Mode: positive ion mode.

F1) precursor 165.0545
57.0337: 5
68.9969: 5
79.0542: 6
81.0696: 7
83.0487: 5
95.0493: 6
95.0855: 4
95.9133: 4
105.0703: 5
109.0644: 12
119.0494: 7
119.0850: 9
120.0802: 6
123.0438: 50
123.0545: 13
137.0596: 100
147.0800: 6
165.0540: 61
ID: Ion formula C9H9O3+; adduct and structure open. Estimated probability 1.00. Retention 131 s.
Peak assignments: 57.0337 = C3H5O+ (C6H4O2 lost); 68.9969 = C3HO2+ (C6H8O lost); 79.0542 = C6H7+ (C3H2O3 lost); 81.0696 = C6H9+ (C3O3 lost); 83.0487 = C5H7O+ (C4H2O2 lost); 95.0493 = C6H7O+ (C3H2O2 lost); 109.0644 = C7H9O+ (C2O2 lost); 119.0494 = C8H7O+ (CH2O2 lost); 123.0438 = C7H7O2+ (C2H2O lost); 137.0596 = C8H9O2+ (CO lost); 165.0540 = C9H9O3+ precursor

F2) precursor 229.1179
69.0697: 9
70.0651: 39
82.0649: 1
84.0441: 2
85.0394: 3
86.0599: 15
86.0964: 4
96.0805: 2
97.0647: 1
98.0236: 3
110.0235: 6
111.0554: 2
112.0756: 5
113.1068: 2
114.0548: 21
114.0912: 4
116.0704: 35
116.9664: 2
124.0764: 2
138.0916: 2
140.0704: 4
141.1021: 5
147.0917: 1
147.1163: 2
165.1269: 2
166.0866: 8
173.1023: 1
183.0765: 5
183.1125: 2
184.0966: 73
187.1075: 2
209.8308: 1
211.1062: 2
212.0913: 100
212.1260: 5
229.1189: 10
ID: Ion formula C10H17N2O4+; adduct and structure open. Estimated probability 1.00. Retention 104 s.
Peak assignments: 69.0697 = C5H9+ (C5H8N2O4 lost); 70.0651 = C4H8N+ (C6H9NO4 lost); 86.0599 = C4H8NO+ (C6H9NO3 lost); 110.0235 = C5H4NO2+ (C5H13NO2 lost); 112.0756 = C6H10NO+ (C4H7NO3 lost); 114.0548 = C5H8NO2+ (C5H9NO2 lost); 114.0912 = C6H12NO+ (C4H5NO3 lost); 116.0704 = C5H10NO2+ (C5H7NO2 lost); 141.1021 = C7H13N2O+ (C3H4O3 lost); 166.0866 = C9H12NO2+ (CH5NO2 lost); 183.0765 = C8H11N2O3+ (C2H6O lost); 184.0966 = C9H14NO3+ (CH3NO lost); 212.0913 = C10H14NO4+ (NH3 lost); 229.1189 = C10H17N2O4+ precursor

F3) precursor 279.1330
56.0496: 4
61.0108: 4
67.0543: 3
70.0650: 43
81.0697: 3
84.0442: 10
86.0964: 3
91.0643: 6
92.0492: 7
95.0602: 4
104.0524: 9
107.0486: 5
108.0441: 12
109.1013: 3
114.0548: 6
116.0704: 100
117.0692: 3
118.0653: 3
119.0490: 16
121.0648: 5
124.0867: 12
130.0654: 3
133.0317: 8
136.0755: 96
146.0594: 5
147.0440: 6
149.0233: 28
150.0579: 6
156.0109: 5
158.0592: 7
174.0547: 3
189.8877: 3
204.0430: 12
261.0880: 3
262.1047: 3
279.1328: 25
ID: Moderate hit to tyrosyl-proline, NC(Cc1ccc(O)cc1)C(=O)N1CCCC1C(=O)O; C14H18N2O4 as [M+H]+. The formula is firmer than the structure. Retention 92 s.
Peak assignments: 70.0650 = C4H8N+; 86.0964 = C5H12N+ (C9H7NO4 lost); 107.0486 = C7H7O+ (C7H12N2O3 lost); 114.0548 = C5H8NO2+ (C9H11NO2 lost); 116.0704 = C5H10NO2+ (C9H9NO2 lost); 119.0490 = C8H7O+ (C6H12N2O3 lost); 121.0648 = C8H9O+ (C6H10N2O3 lost); 136.0755 = C8H10NO+ (C6H9NO3 lost); 146.0594 = C9H8NO+ (C5H11NO3 lost); 147.0440 = C9H7O2+ (C5H12N2O2 lost); 279.1328 = C14H19N2O4+ precursor

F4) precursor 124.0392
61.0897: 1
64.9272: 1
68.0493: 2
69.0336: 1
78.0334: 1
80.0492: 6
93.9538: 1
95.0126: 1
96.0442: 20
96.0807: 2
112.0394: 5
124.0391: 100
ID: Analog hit: 3-amino-4-hydroxybenzoic acid | Nc1cc(C(=O)O)ccc1O | [M+H-H2O]+ | delta -12.0000 | -C. Ion formula C6H6NO2+. Treat the relationship as a lead only. Retention 92 s.
Peak assignments: 68.0493 = C4H6N+ (C2O2 lost); 69.0336 = C4H5O+ (C2HNO lost); 78.0334 = C5H4N+ (CH2O2 lost); 80.0492 = C5H6N+ (CO2 lost); 95.0126 = C5H3O2+ (CH3N lost); 96.0442 = C5H6NO+ (CO lost); 124.0391 = C6H6NO2+ precursor

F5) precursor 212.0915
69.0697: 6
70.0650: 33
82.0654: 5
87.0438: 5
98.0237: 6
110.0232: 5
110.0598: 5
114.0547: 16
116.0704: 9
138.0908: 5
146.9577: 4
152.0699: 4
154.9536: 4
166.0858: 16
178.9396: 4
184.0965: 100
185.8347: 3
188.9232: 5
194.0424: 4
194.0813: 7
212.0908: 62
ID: Ion formula C10H14NO4+; adduct and structure open. Estimated probability 0.99. Retention 97 s.
Peak assignments: 69.0697 = C5H9+ (C5H5NO4 lost); 70.0650 = C4H8N+ (C6H6O4 lost); 82.0654 = C5H8N+ (C5H6O4 lost); 87.0438 = C4H7O2+ (C6H7NO2 lost); 98.0237 = C4H4NO2+ (C6H10O2 lost); 110.0232 = C5H4NO2+ (C5H10O2 lost); 110.0598 = C6H8NO+ (C4H6O3 lost); 114.0547 = C5H8NO2+ (C5H6O2 lost); 116.0704 = C5H10NO2+ (C5H4O2 lost); 138.0908 = C8H12NO+ (C2H2O3 lost); 166.0858 = C9H12NO2+ (CH2O2 lost); 184.0965 = C9H14NO3+ (CO lost); 194.0813 = C10H12NO3+ (H2O lost); 212.0908 = C10H14NO4+ precursor

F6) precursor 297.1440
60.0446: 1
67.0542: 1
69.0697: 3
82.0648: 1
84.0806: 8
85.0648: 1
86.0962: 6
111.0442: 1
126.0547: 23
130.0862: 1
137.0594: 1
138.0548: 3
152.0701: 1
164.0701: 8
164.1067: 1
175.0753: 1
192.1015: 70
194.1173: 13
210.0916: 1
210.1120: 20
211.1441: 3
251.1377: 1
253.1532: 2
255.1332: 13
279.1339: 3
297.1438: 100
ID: C14H21N2O5+; most likely C14H20N2O5 as [M+H]+. No structure assigned. Estimated probability 0.98. Retention 133 s.
Structure candidates for C14H20N2O5 [M+H]+, most likely first: CC(=O)NC(CCCCn1cc(O)c(=O)cc1C)C(=O)O (in silico) 7%; CC(=O)NC(CCCCn1ccc(=O)c(O)c1C)C(=O)O (in silico) 5%; CC(=O)NC(CCCCNCC(=O)c1ccco1)C(=O)O (in silico) 4%; not listed 84%
Peak assignments: 84.0806 = C5H10N+; 86.0962 = C5H12N+; 126.0547 = C6H8NO2+ (C8H13NO3 lost); 138.0548 = C7H8NO2+ (C7H13NO3 lost); 164.0701 = C9H10NO2+ (C5H11NO3 lost); 192.1015 = C11H14NO2+ (C3H7NO3 lost); 194.1173 = C11H16NO2+ (C3H5NO3 lost); 210.1120 = C11H16NO3+ (C3H5NO2 lost); 211.1441 = C11H19N2O2+ (C3H2O3 lost); 255.1332 = C12H19N2O4+ (C2H2O lost); 279.1339 = C14H19N2O4+ (H2O lost); 297.1438 = C14H21N2O5+ precursor

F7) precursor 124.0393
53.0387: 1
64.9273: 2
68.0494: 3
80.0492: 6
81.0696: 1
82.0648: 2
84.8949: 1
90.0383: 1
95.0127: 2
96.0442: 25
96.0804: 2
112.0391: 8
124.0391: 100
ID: Ion formula C6H6NO2+; adduct and structure open. Estimated probability 1.00. Retention 115 s.
Peak assignments: 53.0387 = C4H5+ (C2HNO2 lost); 68.0494 = C4H6N+ (C2O2 lost); 80.0492 = C5H6N+ (CO2 lost); 95.0127 = C5H3O2+ (CH3N lost); 96.0442 = C5H6NO+ (CO lost); 124.0391 = C6H6NO2+ precursor

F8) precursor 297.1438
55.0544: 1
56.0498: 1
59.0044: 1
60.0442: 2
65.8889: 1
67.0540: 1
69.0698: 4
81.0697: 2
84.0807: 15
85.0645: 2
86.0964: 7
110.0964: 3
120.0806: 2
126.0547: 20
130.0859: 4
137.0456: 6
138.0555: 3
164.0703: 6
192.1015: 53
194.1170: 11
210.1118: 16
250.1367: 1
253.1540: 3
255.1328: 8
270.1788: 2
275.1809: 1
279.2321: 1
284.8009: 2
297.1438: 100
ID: C14H21N2O5+; most likely C14H20N2O5 as [M+H]+. No structure assigned. Estimated probability 0.97. Retention 99 s.
Structure candidates for C14H20N2O5 [M+H]+, most likely first: CC(=O)NC(CCCCn1cc(O)c(=O)cc1C)C(=O)O (in silico) 7%; CC(=O)NC(CCCCn1ccc(=O)c(O)c1C)C(=O)O (in silico) 5%; CC(=O)NC(CCCCNCC(=O)c1ccco1)C(=O)O (in silico) 4%; not listed 84%
Peak assignments: 69.0698 = C5H9+; 84.0807 = C5H10N+; 86.0964 = C5H12N+; 110.0964 = C7H12N+ (C7H9NO5 lost); 126.0547 = C6H8NO2+ (C8H13NO3 lost); 130.0859 = C6H12NO2+ (C8H9NO3 lost); 138.0555 = C7H8NO2+ (C7H13NO3 lost); 164.0703 = C9H10NO2+ (C5H11NO3 lost); 192.1015 = C11H14NO2+ (C3H7NO3 lost); 194.1170 = C11H16NO2+ (C3H5NO3 lost); 210.1118 = C11H16NO3+ (C3H5NO2 lost); 253.1540 = C13H21N2O3+ (CO2 lost); 255.1328 = C12H19N2O4+ (C2H2O lost); 297.1438 = C14H21N2O5+ precursor

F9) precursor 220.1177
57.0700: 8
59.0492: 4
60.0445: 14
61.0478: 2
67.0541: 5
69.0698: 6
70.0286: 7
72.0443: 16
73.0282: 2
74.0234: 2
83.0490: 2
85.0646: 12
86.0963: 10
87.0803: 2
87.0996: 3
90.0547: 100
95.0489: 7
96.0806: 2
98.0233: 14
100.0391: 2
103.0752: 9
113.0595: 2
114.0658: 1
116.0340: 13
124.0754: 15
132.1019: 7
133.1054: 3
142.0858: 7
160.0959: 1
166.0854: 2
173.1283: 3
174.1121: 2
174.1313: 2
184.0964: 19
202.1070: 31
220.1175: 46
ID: [M+H]+ of pantothenic acid (C9H17NO5); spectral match. CC(C)(CO)C(O)C(=O)NCCC(=O)O. Retention 107 s.
Peak assignments: 57.0700 = C4H9+ (C5H9NO5 lost); 59.0492 = C3H7O+ (C6H11NO4 lost); 67.0541 = C5H7+ (C4H11NO5 lost); 69.0698 = C5H9+ (C4H9NO5 lost); 70.0286 = C3H4NO+ (C6H14O4 lost); 72.0443 = C3H6NO+ (C6H12O4 lost); 73.0282 = C3H5O2+ (C6H13NO3 lost); 74.0234 = C2H4NO2+ (C7H14O3 lost); 83.0490 = C5H7O+ (C4H11NO4 lost); 85.0646 = C5H9O+ (C4H9NO4 lost); 86.0963 = C5H12N+ (C4H6O5 lost); 87.0803 = C5H11O+ (C4H7NO4 lost); 90.0547 = C3H8NO2+ (C6H10O3 lost); 95.0489 = C6H7O+ (C3H11NO4 lost); 96.0806 = C6H10N+ (C3H8O5 lost); 98.0233 = C4H4NO2+ (C5H14O3 lost); 100.0391 = C4H6NO2+ (C5H12O3 lost); 103.0752 = C5H11O2+ from *C(O)C(C)(C)CO; 113.0595 = C6H9O2+ (C3H9NO3 lost); 116.0340 = C4H6NO3+ from *C(=O)NCCC(=O)O; 124.0754 = C7H10NO+ (C2H8O4 lost); 142.0858 = C7H12NO2+ (C2H6O3 lost); 160.0959 = C7H14NO3+ from *CNC(=O)C(O)C(C)(C)CO; 166.0854 = C9H12NO2+ (3 H2O lost); 174.1121 = C8H16NO3+ (CH2O2 lost); 184.0964 = C9H14NO3+ (2 H2O lost); 202.1070 = C9H16NO4+ (H2O lost); 220.1175 = C9H18NO5+ precursor

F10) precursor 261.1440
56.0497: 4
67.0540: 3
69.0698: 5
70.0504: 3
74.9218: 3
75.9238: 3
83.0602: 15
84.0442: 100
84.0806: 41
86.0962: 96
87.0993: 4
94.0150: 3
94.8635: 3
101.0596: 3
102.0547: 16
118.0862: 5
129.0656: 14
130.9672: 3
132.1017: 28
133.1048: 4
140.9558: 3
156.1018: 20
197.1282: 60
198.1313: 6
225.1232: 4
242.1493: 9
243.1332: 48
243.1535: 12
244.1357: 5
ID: C11H21N2O5+; most likely C11H20N2O5 as [M+H]+. No structure assigned. Estimated probability 0.98. Retention 113 s.
Structure candidates for C11H20N2O5 [M+H]+, most likely first: glutamylisoleucine, CCC(C)C(NC(=O)C(N)CCC(=O)O)C(=O)O 43%; Glu-Leu, CC(C)CC(NC(=O)C(N)CCC(=O)O)C(=O)O 3%; gamma-Glu-Ile, CCC(C)C(NC(=O)CCC(N)C(=O)O)C(=O)O 3%; not listed 51%
Peak assignments: 56.0497 = C3H6N+; 69.0698 = C5H9+ (C6H12N2O5 lost); 83.0602 = C4H7N2+ (C7H14O5 lost); 84.0442 = C4H6NO+ (C7H15NO4 lost); 84.0806 = C5H10N+ (C6H11NO5 lost); 86.0962 = C5H12N+ (C6H9NO5 lost); 102.0547 = C4H8NO2+ (C7H13NO3 lost); 118.0862 = C5H12NO2+ (C6H9NO3 lost); 129.0656 = C5H9N2O2+ (C6H12O3 lost); 132.1017 = C6H14NO2+ (C5H7NO3 lost); 156.1018 = C8H14NO2+ (C3H7NO3 lost); 197.1282 = C10H17N2O2+ (CH2O2 + H2O lost); 225.1232 = C11H17N2O3+ (2 H2O lost); 243.1332 = C11H19N2O4+ (H2O lost)

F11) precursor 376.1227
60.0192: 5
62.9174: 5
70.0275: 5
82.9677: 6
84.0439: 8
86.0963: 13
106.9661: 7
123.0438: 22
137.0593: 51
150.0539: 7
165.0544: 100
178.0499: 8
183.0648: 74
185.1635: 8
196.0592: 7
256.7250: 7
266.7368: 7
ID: C15H22NO10+; most likely C15H18O10 as [M+NH4]+. No structure assigned. Class: Organooxygen compounds. Estimated probability 0.97. Retention 113 s.
Peak assignments: 123.0438 = C7H7O2+; 137.0593 = C8H9O2+; 150.0539 = C8H8NO2+; 165.0544 = C9H9O3+; 178.0499 = C9H8NO3+ (C6H14O7 lost); 183.0648 = C9H11O4+ (C6H11NO6 lost); 196.0592 = C9H10NO4+ (C6H12O6 lost)

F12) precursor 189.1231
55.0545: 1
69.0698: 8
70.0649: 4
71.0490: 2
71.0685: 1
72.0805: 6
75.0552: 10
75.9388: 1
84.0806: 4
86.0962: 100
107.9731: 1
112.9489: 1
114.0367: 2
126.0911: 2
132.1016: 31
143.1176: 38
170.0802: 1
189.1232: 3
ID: C8H17N2O3+; most likely C8H16N2O3 as [M+H]+. No structure assigned. Estimated probability 0.96. Retention 103 s.
Structure candidates for C8H16N2O3 [M+H]+, most likely first: Gly-Ile, CCC(C)C(NC(=O)CN)C(=O)O 15%; Gly-Leu, CC(C)CC(NC(=O)CN)C(=O)O 12%; not listed 73%
Peak assignments: 69.0698 = C5H9+ (C3H8N2O3 lost); 70.0649 = C4H8N+ (C4H9NO3 lost); 72.0805 = C4H10N+ (C4H7NO3 lost); 75.0552 = C2H7N2O+ (C6H10O2 lost); 84.0806 = C5H10N+ (C3H7NO3 lost); 86.0962 = C5H12N+ (C3H5NO3 lost); 132.1016 = C6H14NO2+ (C2H3NO lost); 143.1176 = C7H15N2O+ (CH2O2 lost); 189.1232 = C8H17N2O3+ precursor

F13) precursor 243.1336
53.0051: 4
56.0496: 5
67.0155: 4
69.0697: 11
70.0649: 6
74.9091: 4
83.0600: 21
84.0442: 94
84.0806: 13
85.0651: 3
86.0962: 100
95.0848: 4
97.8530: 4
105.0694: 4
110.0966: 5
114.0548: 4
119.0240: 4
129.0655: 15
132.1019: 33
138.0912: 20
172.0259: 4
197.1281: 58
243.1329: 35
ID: Level 3: related to the [M+H]+ ion of Pyroglutamylvaline, CC(C)C(NC(=O)C1CCC(=O)N1)C(=O)O, with +CH2 (+14.0157 Da). That gives C11H18N2O4 ([M+H]+). The link is tentative. May be an in-source fragment of F10. Retention 113 s.
Peak assignments: 56.0496 = C3H6N+ (C8H13NO4 lost); 69.0697 = C5H9+ (C6H10N2O4 lost); 70.0649 = C4H8N+ (C7H11NO4 lost); 84.0442 = C4H6NO+ (C7H13NO3 lost); 84.0806 = C5H10N+ (C6H9NO4 lost); 86.0962 = C5H12N+ (C6H7NO4 lost); 129.0655 = C5H9N2O2+ (C6H10O2 lost); 132.1019 = C6H14NO2+ (C5H5NO2 lost); 138.0912 = C8H12NO+ (C3H7NO3 lost); 197.1281 = C10H17N2O2+ (CH2O2 lost); 243.1329 = C11H19N2O4+ precursor

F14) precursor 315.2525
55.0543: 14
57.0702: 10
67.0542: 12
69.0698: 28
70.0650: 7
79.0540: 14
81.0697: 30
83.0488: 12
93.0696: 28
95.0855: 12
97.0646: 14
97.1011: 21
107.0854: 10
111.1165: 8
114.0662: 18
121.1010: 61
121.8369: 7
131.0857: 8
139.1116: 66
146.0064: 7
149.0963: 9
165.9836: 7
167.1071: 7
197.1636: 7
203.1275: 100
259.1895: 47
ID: C18H34O4, seen as [M+H]+. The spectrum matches Dibutyl sebacate, CCCCOC(=O)CCCCCCCCC(=O)OCCCC (MSI level 2). Retention 124 s.
Peak assignments: 55.0543 = C4H7+; 57.0702 = C4H9+ from *CCCC; 67.0542 = C5H7+; 69.0698 = C5H9+; 79.0540 = C6H7+; 81.0697 = C6H9+; 83.0488 = C5H7O+; 93.0696 = C7H9+; 95.0855 = C7H11+; 97.0646 = C6H9O+; 97.1011 = C7H13+; 107.0854 = C8H11+; 111.1165 = C8H15+; 121.1010 = C9H13+ (C9H22O4 lost); 131.0857 = C10H11+ (C8H24O4 lost); 139.1116 = C9H15O+ (C9H20O3 lost); 149.0963 = C10H13O+ (C8H22O3 lost); 167.1071 = C10H15O2+ (C8H20O2 lost); 203.1275 = C10H19O4+ (C8H16 lost); 259.1895 = C14H27O4+ from *OC(=O)CCCCCCCCC(=O)OCCCC

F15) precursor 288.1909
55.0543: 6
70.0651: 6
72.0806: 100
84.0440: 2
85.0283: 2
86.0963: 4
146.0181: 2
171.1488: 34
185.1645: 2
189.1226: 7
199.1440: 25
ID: C13H26N3O4+; most likely C13H25N3O4 as [M+H]+. No structure assigned. Class: Polypeptides. Estimated probability 1.00. Retention 111 s.
Structure candidates for C13H25N3O4 [M+H]+, most likely first: Val-Val-Ala, CC(NC(=O)C(NC(=O)C(N)C(C)C)C(C)C)C(=O)O 27%; Val-Ala-Val, CC(NC(=O)C(N)C(C)C)C(=O)NC(C(=O)O)C(C)C 7%; not listed 66%
Peak assignments: 55.0543 = C4H7+; 70.0651 = C4H8N+; 72.0806 = C4H10N+; 86.0963 = C5H12N+; 171.1488 = C9H19N2O+ (C4H7NO3 lost); 189.1226 = C8H17N2O3+ (C5H9NO lost); 199.1440 = C10H19N2O2+ (C3H7NO2 lost)

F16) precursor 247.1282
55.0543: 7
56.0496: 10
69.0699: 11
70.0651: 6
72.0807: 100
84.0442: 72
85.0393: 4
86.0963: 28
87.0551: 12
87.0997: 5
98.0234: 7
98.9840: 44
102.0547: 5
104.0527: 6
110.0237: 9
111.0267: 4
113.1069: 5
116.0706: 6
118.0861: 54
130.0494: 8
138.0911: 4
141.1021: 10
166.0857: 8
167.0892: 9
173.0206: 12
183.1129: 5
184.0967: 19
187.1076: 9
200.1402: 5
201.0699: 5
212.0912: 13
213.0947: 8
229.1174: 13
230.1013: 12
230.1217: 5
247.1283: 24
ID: C10H19N2O5+; most likely C10H18N2O5 as [M+H]+. No structure assigned. Estimated probability 0.94. Retention 92 s.
Structure candidates for C10H18N2O5 [M+H]+, most likely first: gamma-glutamylvaline, CC(C)C(NC(=O)CCC(N)C(=O)O)C(=O)O 25%; H-glu-val-oh, CC(C)C(NC(=O)C(N)CCC(=O)O)C(=O)O 7%; Asp-Ile, CCC(C)C(NC(=O)C(N)CC(=O)O)C(=O)O 5%; 2-amino-5-[[(1S)-1-carboxybutyl]amino]-5-oxopentanoic acid, CCCC(NC(=O)CCC(N)C(=O)O)C(=O)O 4%; not listed 59%
Peak assignments: 55.0543 = C4H7+ (C6H12N2O5 lost); 56.0496 = C3H6N+ (C7H13NO5 lost); 69.0699 = C5H9+ (C5H10N2O5 lost); 70.0651 = C4H8N+ (C6H11NO5 lost); 72.0807 = C4H10N+ (C6H9NO5 lost); 84.0442 = C4H6NO+ (C6H13NO4 lost); 85.0393 = C3H5N2O+ (C7H14O4 lost); 86.0963 = C5H12N+ (C5H7NO5 lost); 87.0551 = C3H7N2O+ (C7H12O4 lost); 98.0234 = C4H4NO2+ (C6H15NO3 lost); 102.0547 = C4H8NO2+ (C6H11NO3 lost); 110.0237 = C5H4NO2+ (C5H15NO3 lost); 113.1069 = C6H13N2+ (C4H6O5 lost); 116.0706 = C5H10NO2+ (C5H9NO3 lost); 118.0861 = C5H12NO2+ (C5H7NO3 lost); 130.0494 = C5H8NO3+ (C5H11NO2 lost); 138.0911 = C8H12NO+ (C2H7NO4 lost); 141.1021 = C7H13N2O+ (C3H6O4 lost); 166.0857 = C9H12NO2+ (CH7NO3 lost); 183.1129 = C9H15N2O2+ (CH2O2 + H2O lost); 184.0967 = C9H14NO3+ (CH5NO2 lost); 187.1076 = C8H15N2O3+ (C2H4O2 lost); 212.0912 = C10H14NO4+ (H2O + NH3 lost); 229.1174 = C10H17N2O4+ (H2O lost); 230.1013 = C10H16NO5+ (NH3 lost); 247.1283 = C10H19N2O5+ precursor

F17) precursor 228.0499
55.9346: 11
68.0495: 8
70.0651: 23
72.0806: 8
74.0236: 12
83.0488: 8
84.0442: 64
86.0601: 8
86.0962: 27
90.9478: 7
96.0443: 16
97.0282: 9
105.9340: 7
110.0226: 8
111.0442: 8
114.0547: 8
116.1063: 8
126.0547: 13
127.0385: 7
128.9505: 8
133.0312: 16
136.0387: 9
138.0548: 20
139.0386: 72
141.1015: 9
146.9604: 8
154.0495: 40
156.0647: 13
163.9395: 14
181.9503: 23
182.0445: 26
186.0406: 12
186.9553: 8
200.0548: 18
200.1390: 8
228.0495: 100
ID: Ion formula C9H10NO6+; adduct and structure open. Estimated probability 0.99. Retention 106 s.
Peak assignments: 68.0495 = C4H6N+ (C5H4O6 lost); 74.0236 = C2H4NO2+ (C7H6O4 lost); 83.0488 = C5H7O+ (C4H3NO5 lost); 84.0442 = C4H6NO+ (C5H4O5 lost); 96.0443 = C5H6NO+ (C4H4O5 lost); 97.0282 = C5H5O2+ (C4H5NO4 lost); 110.0226 = C5H4NO2+ (C4H6O4 lost); 111.0442 = C6H7O2+ (C3H3NO4 lost); 114.0547 = C5H8NO2+ (C4H2O4 lost); 126.0547 = C6H8NO2+ (C3H2O4 lost); 127.0385 = C6H7O3+ (C3H3NO3 lost); 136.0387 = C7H6NO2+ (C2H4O4 lost); 138.0548 = C7H8NO2+ (C2H2O4 lost); 139.0386 = C7H7O3+ (C2H3NO3 lost); 154.0495 = C7H8NO3+ (C2H2O3 lost); 156.0647 = C7H10NO3+ (C2O3 lost); 182.0445 = C8H8NO4+ (CH2O2 lost); 200.0548 = C8H10NO5+ (CO lost); 228.0495 = C9H10NO6+ precursor

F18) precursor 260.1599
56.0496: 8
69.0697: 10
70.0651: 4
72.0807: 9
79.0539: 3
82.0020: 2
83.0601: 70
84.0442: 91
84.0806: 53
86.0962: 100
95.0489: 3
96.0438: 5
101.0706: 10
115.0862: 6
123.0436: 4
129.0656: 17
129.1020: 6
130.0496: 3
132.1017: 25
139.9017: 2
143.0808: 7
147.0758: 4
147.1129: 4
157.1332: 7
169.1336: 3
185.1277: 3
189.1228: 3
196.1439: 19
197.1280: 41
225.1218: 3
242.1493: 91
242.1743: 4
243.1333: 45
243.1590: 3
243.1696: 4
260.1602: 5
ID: C11H22N3O4+; most likely C11H21N3O4 as [M+H]+. No structure assigned. Estimated probability 0.96. Retention 94 s.
Structure candidates for C11H21N3O4 [M+H]+, most likely first: Gln-Ile, CCC(C)C(NC(=O)C(N)CCC(N)=O)C(=O)O 10%; Gln-Leu, CC(C)CC(NC(=O)C(N)CCC(N)=O)C(=O)O 6%; not listed 84%
Peak assignments: 56.0496 = C3H6N+; 69.0697 = C5H9+ (C6H13N3O4 lost); 70.0651 = C4H8N+ (C7H14N2O4 lost); 72.0807 = C4H10N+ (C7H12N2O4 lost); 83.0601 = C4H7N2+ (C7H15NO4 lost); 84.0442 = C4H6NO+ (C7H16N2O3 lost); 84.0806 = C5H10N+ (C6H12N2O4 lost); 86.0962 = C5H12N+ (C6H10N2O4 lost); 96.0438 = C5H6NO+ (C6H16N2O3 lost); 101.0706 = C4H9N2O+ (C7H13NO3 lost); 115.0862 = C5H11N2O+ (C6H11NO3 lost); 129.0656 = C5H9N2O2+ (C6H13NO2 lost); 129.1020 = C6H13N2O+ (C5H9NO3 lost); 132.1017 = C6H14NO2+ (C5H8N2O2 lost); 143.0808 = C6H11N2O2+ (C5H11NO2 lost); 157.1332 = C8H17N2O+ (C3H5NO3 lost); 196.1439 = C10H18N3O+ (CH2O2 + H2O lost); 197.1280 = C10H17N2O2+ (CH5NO2 lost); 242.1493 = C11H20N3O3+ (H2O lost); 243.1333 = C11H19N2O4+ (NH3 lost); 260.1602 = C11H22N3O4+ precursor

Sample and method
Organism or sample type: Mus musculus
Acquired on: Q Exactive
Sample: extract: 70% methanol; material: feces
Dataset: BAAT knockout mouse metabolome
Tags: Mouse, bile acid, BAAT
Accession: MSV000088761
